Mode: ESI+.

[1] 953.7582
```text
(575.5003 1)
(577.5193 1)
(602.5219 1)
(603.5291 2)
(604.5324 1)
(605.5446 1)
(625.5219 1) C41H69O4+
(647.5044 1)
(649.5161 1)
(652.5397 1)
(653.5445 2)
(654.5482 2)
(655.5541 1)
(656.5684 1)
(669.4871 1) C43H66NaO4+
(671.5007 1)
(673.5155 1)
(929.7599 12)
(936.8047 4)
(953.7617 100) C61H102NaO6+ (precursor)
```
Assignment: Ion formula probably C61H102NaO6+. RT 10.4 min.

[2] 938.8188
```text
(203.1786 1) C15H23+
(269.2251 1) C20H29+
(287.2368 1) C20H31O+
(313.2508 1) C22H33O+
(339.2900 1) C21H39O3+
(577.5157 1) C37H69O4+
(589.5172 1) C38H69O4+
(591.5355 11) C38H71O4+
(593.5490 1) C38H73O4+
(599.4987 1) C39H67O4+
(603.5333 1) C39H71O4+
(605.5499 1) C39H73O4+
(617.5510 10) C40H73O4+
(619.5661 1) C40H75O4+
(623.5041 2) C41H67O4+
(625.5197 3) C41H69O4+
(627.5342 1) C41H71O4+
(634.6482 3) C42H84NO2+
(637.5176 1) C42H69O4+
(639.5350 4) C42H71O4+
(641.5510 2) C42H73O4+
(651.5333 4) C43H71O4+
(665.5523 1) C44H73O4+
(856.7446 5)
(905.7540 10)
(920.8797 3)
(921.7916 6) C60H105O6+ loss of NH3
(938.8200 100) C60H108NO6+ (precursor)
```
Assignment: Composition C60H108NO6+; not identified further. Likely class: Glycerolipids. RT 10.5 min.

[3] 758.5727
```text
(184.0724 27) C5H15NO4P+
(264.2687 1) C18H34N+
(758.5720 100) C42H81NO8P+ (precursor)
```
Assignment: Likely formula C42H80NO8P ([M+H]+, ion C42H81NO8P+). Likely class: Glycerophospholipids. RT 9.6 min.

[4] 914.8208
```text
(601.5170 5) C39H69O4+
(603.5342 100) C39H71O4+
(615.4974 6) C39H67O5+
(897.7543 15)
```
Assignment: Likely formula C58H104O6 ([M+NH4]+, ion C58H108NO6+). Likely class: Glycerolipids. RT 10.0 min.

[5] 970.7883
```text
(145.0994 1)
(269.2240 1) C20H29+
(311.2393 1)
(313.2721 1) C19H37O3+
(339.2901 2) C21H39O3+
(599.5022 1) C39H67O4+
(601.5219 4)
(621.4901 1)
(623.5019 10) C41H67O4+
(625.5190 17) C41H69O4+
(627.5416 1)
(647.5081 1)
(648.6207 1)
(649.5181 4) C43H69O4+
(651.5374 3) C43H71O4+
(666.6333 1) C42H84NO4+
(669.4913 1) C45H65O4+
(671.4982 1) C45H67O4+
(675.5501 1) C42H75O6+
(697.5203 2) C47H69O4+
(875.5875 1)
(901.7344 1)
(928.7424 2) C60H98NO6+ loss of C3H6
(952.8765 1)
(953.7601 3) C63H101O6+ loss of NH3
(970.7870 100) C63H104NO6+ (precursor)
```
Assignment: Composition C63H104NO6+; not identified further. Likely class: Glycerolipids. RT 10.1 min.

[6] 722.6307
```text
(59.0617 12)
(369.3492 10) C27H45+
(397.2742 17) C26H37O3+
(398.2794 20)
(423.3478 9) C26H47O4+
(425.3625 27) C26H49O4+
(435.3475 5) C27H47O4+
(437.3625 6) C27H49O4+
(449.3645 15) C28H49O4+
(451.3759 7) C28H51O4+
(463.3794 5) C29H51O4+
(465.3960 5) C29H53O4+
(477.3945 6) C30H53O4+
(479.4024 5)
(521.4545 13) C33H61O4+
(522.5254 16) C34H68NO2+
(535.4704 4) C34H63O4+
(540.5361 5) C34H70NO3+
(561.4864 4) C36H65O4+
(563.5041 4) C36H67O4+
(575.5051 12) C37H67O4+
(581.5398 5)
(589.5181 7) C38H69O4+
(646.6534 5)
(704.6932 8)
(705.4957 9)
(720.2754 5)
(722.6298 100) C44H84NO6+ (precursor)
```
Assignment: Composition C44H84NO6+; not identified further. Likely class: Glycerolipids. RT 9.1 min.

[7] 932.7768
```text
(287.2370 2) C20H31O+
(325.2745 2) C20H37O3+
(337.2741 3) C21H37O3+
(339.2891 2) C21H39O3+
(573.4905 4)
(575.5050 2)
(587.5017 14) C38H67O4+
(589.5197 2) C38H69O4+
(597.4908 2)
(599.5018 8) C39H67O4+
(601.5204 11)
(611.5034 8) C40H67O4+
(613.5256 2)
(621.4860 4) C41H65O4+
(623.5037 8) C41H67O4+
(625.5204 3)
(628.6028 1) C42H78NO2+
(635.4985 3) C42H67O4+
(647.5004 5) C43H67O4+
(649.5178 1) C43H69O4+
(652.6205 2) C41H82NO4+
(850.6970 3) C54H92NO6+ loss of C6H10
(875.7156 3) C57H95O6+ loss of C3H7N
(903.7457 2) C59H99O6+ loss of CH3N
(914.8340 5)
(915.7386 3) C60H99O6+ loss of NH3
(920.7321 3)
(932.7707 100) C60H102NO6+ (precursor)
```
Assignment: Composition C60H102NO6+; not identified further. Likely class: Glycerolipids. RT 10.0 min.

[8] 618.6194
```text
(250.2520 6) C17H32N+
(252.2676 7) C17H34N+
(264.2679 67) C18H34N+
(282.2786 12) C18H36NO+
(588.6064 4) C40H78NO+ loss of CH2O
(600.6073 14) C41H78NO+ loss of H2O
(618.6184 100) C41H80NO2+ (precursor)
```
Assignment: Head-group and chain ions give ceramide: Cer 18:1;O2/23:0, C41H81NO3, [M+H-H2O]+. Double-bond positions are not determined. RT 8.7 min.

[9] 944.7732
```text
(203.1787 1) C15H23+
(269.2265 2) C20H29+
(287.2369 2) C20H31O+
(337.2746 2) C21H37O3+
(339.2902 4) C21H39O3+
(597.4895 2)
(599.5046 10) C39H67O4+
(621.4897 1) C41H65O4+
(623.5052 23)
(625.5204 13)
(645.4883 4) C43H65O4+
(647.5050 3) C43H67O4+
(649.5199 2) C43H69O4+
(671.5043 1) C45H67O4+
(927.7465 8) C61H99O6+ loss of NH3
(941.7268 1)
(944.7729 100) C61H102NO6+ (precursor)
```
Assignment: Composition C61H102NO6+; not identified further. Likely class: Glycerolipids. RT 10.0 min.

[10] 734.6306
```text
(184.0724 7)
(229.1745 1)
(261.2208 3) C18H29O+
(263.2354 1) C18H31O+
(308.2957 1) C20H38NO+
(411.3560 1)
(435.3477 13) C27H47O4+
(437.3643 17) C27H49O4+
(439.3808 14) C27H51O4+
(461.3624 9) C29H49O4+
(463.3823 4)
(465.3921 1) C29H53O4+
(489.3939 4) C31H53O4+
(493.4183 1)
(517.4252 4) C33H57O4+
(545.4556 3) C35H61O4+
(547.4704 4) C35H63O4+
(549.4814 1)
(573.4880 8) C37H65O4+
(575.5060 5) C37H67O4+
(601.5209 10)
(629.5610 1)
(635.6487 1)
(674.6445 1)
(717.6048 9) C45H81O6+ loss of NH3
(734.6301 100) C45H84NO6+ (precursor)
```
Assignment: Precursor ion composition C45H84NO6+; no structure assigned. RT 9.0 min.

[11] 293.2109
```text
(55.0208 7)
(67.0554 7) C5H7+
(81.0707 10) C6H9+
(93.0698 9) C7H9+
(95.0846 12) C7H11+
(107.0844 12) C8H11+
(123.0779 9)
(125.0945 8) C8H13O+
(131.0839 11)
(133.1018 8) C10H13+
(137.0973 9)
(145.1019 13) C11H13+
(149.0224 8)
(151.1133 10)
(159.1152 27) C12H15+
(173.0940 9)
(173.1348 9)
(177.1278 20) C12H17O+
(191.1400 13)
(219.1764 42)
(229.1937 12) C17H25+ loss of CH2O2 + H2O
(237.1131 10)
(239.1771 16) C18H23+ loss of 3 H2O
(247.2094 9)
(257.1866 12)
(275.2001 66) C18H27O2+ loss of H2O
(276.1017 7)
(293.2110 100) C18H29O3+ (precursor)
```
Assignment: Composition C18H29O3+; not identified further. RT 9.2 min.

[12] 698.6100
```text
(369.3514 100) C27H45+
(370.3528 12)
(371.3580 5)
(645.5604 5) C45H73O2+ loss of 2 H2O + NH3
(663.5756 10)
```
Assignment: Likely formula C45H76O4 ([M+NH4]+, ion C45H80NO4+). Likely class: Steroids and steroid derivatives. RT 8.8 min.

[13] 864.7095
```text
(339.2916 1)
(519.4390 6) C33H59O4+
(543.4440 7)
(545.4556 5) C35H61O4+
(549.4921 3)
(551.5070 4)
(563.4702 3)
(565.4203 2) C37H57O4+
(565.4853 26)
(567.4435 1) C37H59O4+
(569.4622 2)
(573.4922 2)
(575.5127 2)
(577.5200 23) C37H69O4+
(591.4995 27) C37H67O5+
(593.4574 1) C39H61O4+
(597.4901 5) C39H65O4+
(599.5048 3)
(601.5204 2)
(621.4909 2) C41H65O4+
(623.5071 3) C41H67O4+
(625.5184 3) C41H69O4+
(649.5231 2) C43H69O4+
(782.5719 1)
(829.7299 1)
(847.6796 7) C55H91O6+ loss of NH3
(847.7391 6)
(864.7111 100) C55H94NO6+ (precursor)
```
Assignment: Composition C55H94NO6+; not identified further. Likely class: Glycerolipids. RT 9.6 min.

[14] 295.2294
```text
(55.0559 6)
(71.0839 5)
(81.0692 9) C6H9+
(91.0548 5) C7H7+
(93.0698 5) C7H9+
(95.0866 8) C7H11+
(107.0857 5) C8H11+
(121.1004 9) C9H13+
(135.1155 11) C10H15+
(149.0225 6)
(151.1101 8) C10H15O+
(161.1303 6)
(163.1117 5) C11H15O+
(179.1422 42) C12H19O+
(189.1295 5)
(231.2093 5) C17H27+ loss of CH2O2 + H2O
(235.1682 5) C15H23O2+ loss of C3H8O
(277.2167 100) C18H29O2+ loss of H2O
(295.2270 32) C18H31O3+ (precursor)
```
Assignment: Likely formula C18H30O3 ([M+H]+, ion C18H31O3+). RT 9.5 min.

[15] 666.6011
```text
(309.2792 5) C20H37O2+
(311.2934 21) C20H39O2+
(337.2745 5) C21H37O3+
(339.2896 24) C21H39O3+
(341.3033 6) C21H41O3+
(365.3037 5) C23H41O3+
(367.3219 28) C23H43O3+
(369.3371 9) C23H45O3+
(631.5649 100) C41H75O4+ loss of H2O + NH3
(648.6293 20)
(649.5761 6) C41H77O5+ loss of NH3
(666.6011 49) C41H80NO5+ (precursor)
```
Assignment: DG 38:2, C41H76O5, [M+NH4]+; diacylglycerol by its class-specific fragments. Sum composition; the individual chains are not resolved. RT 8.5 min.

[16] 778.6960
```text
(467.4093 3) C29H55O4+
(477.3918 1) C30H53O4+
(479.4083 9) C30H55O4+
(481.4235 16) C30H57O4+
(491.4088 3) C31H55O4+
(493.4232 3) C31H57O4+
(495.4385 4) C31H59O4+
(505.4237 11) C32H57O4+
(507.4399 8) C32H59O4+
(509.4525 2) C32H61O4+
(519.4401 9) C33H59O4+
(521.4573 11) C33H61O4+
(522.5238 7) C34H68NO2+
(523.4708 3) C33H63O4+
(533.4542 4) C34H61O4+
(535.4702 5) C34H63O4+
(540.5358 3) C34H70NO3+
(547.4757 2)
(549.4868 4) C35H65O4+
(561.4877 8) C36H65O4+
(563.5021 4) C36H67O4+
(575.5007 6) C37H67O4+
(577.5179 8) C37H69O4+
(589.5159 6) C38H69O4+
(603.5343 2) C39H71O4+
(743.6217 7)
(760.7568 3)
(778.6912 100) C48H92NO6+ (precursor)
```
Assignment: Composition C48H92NO6+; not identified further. Likely class: Glycerolipids. RT 9.7 min.

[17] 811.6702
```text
(184.0720 57) C5H15NO4P+
(185.0748 5)
(628.5359 3)
(709.3801 15)
(751.5869 9)
(752.5244 5)
(752.5859 5)
(811.6636 100) C47H92N2O6P+ (precursor)
```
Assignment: [M+H]+ of SM 42:3;O2, C47H91N2O6P. RT 8.9 min.

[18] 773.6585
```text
(184.0720 18) C5H15NO4P+
(264.2666 3) C18H34N+
(392.3889 2) C26H50NO+
(614.6223 12) C42H80NO+
(632.6335 34) C42H82NO2+
(712.6074 2)
(755.6433 5) C44H88N2O5P+ loss of H2O
(773.6506 100) C44H90N2O6P+ (precursor)
```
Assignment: Composition C44H90N2O6P+; not identified further. Likely class: Organic phosphoric acids and derivatives. RT 8.4 min.

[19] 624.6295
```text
(266.2834 5) C18H36N+
(284.2942 11) C18H38NO+
(340.3559 8) C22H46NO+
(588.6081 5) C40H78NO+ loss of 2 H2O
(606.6179 93) C40H80NO2+ loss of H2O
(624.6292 100) C40H82NO3+ (precursor)
```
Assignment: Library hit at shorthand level: Cer 40:0;O2 | C40H81NO3 | [M+H]+. Sum composition; the individual chains are not resolved. Compound class: ceramide. RT 8.6 min.

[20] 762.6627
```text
(184.0727 4)
(263.2365 1) C18H31O+
(463.3781 16) C29H51O4+
(465.3939 30) C29H53O4+
(467.4093 9) C29H55O4+
(489.3939 9) C31H53O4+
(491.4100 10) C31H55O4+
(493.4246 1) C31H57O4+
(517.4256 8) C33H57O4+
(519.4414 5) C33H59O4+
(545.4567 11) C35H61O4+
(547.4723 5) C35H63O4+
(573.4879 9) C37H65O4+
(575.5037 8) C37H67O4+
(601.5192 15) C39H69O4+
(680.6213 14) C42H82NO5+ loss of C5H6O
(727.6251 1) C47H83O5+ loss of H2O + NH3
(745.6349 6) C47H85O6+ loss of NH3
(762.6606 100) C47H88NO6+ (precursor)
```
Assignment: Composition C47H88NO6+; not identified further. Likely class: Glycerolipids. RT 9.3 min.

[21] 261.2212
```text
(67.0554 5) C5H7+
(79.0546 9) C6H7+
(81.0702 5) C6H9+
(91.0555 5)
(93.0701 10) C7H9+
(95.0871 4)
(98.9743 7)
(105.0693 3) C8H9+
(107.0854 7) C8H11+
(117.0687 4) C9H9+
(119.0850 3) C9H11+
(121.1004 12) C9H13+
(131.0845 7) C10H11+
(133.1010 5) C10H13+
(135.1160 7) C10H15+
(145.1001 5) C11H13+
(147.1153 6) C11H15+
(149.0960 3) C10H13O+
(149.1314 5) C11H17+
(159.1167 6) C12H15+
(161.1309 4) C12H17+
(163.1470 19) C12H19+ loss of C6H10O
(173.1312 5) C13H17+ loss of C5H12O
(177.1623 11) C13H21+ loss of C5H8O
(187.1491 5) C14H19+ loss of C4H10O
(233.2252 3) C17H29+ loss of CO
(243.2100 44) C18H27+ loss of H2O
(261.2210 100) C18H29O+ (precursor)
```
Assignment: Composition C18H29O+; not identified further. RT 10.3 min.

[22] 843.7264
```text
(184.0727 22) C5H15NO4P+
(185.0751 2)
(702.6692 1)
(784.5249 2)
(785.5817 1)
(835.6731 2)
(843.7287 100) C49H100N2O6P+ (precursor)
```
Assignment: [M+H]+ of SM 44:1;O2, C49H99N2O6P. RT 8.7 min.

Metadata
Preparation in this study: Serum lipid extraction.
Sample metadata: method: LC-QTOF positive mode; run type: pooled QC
Study: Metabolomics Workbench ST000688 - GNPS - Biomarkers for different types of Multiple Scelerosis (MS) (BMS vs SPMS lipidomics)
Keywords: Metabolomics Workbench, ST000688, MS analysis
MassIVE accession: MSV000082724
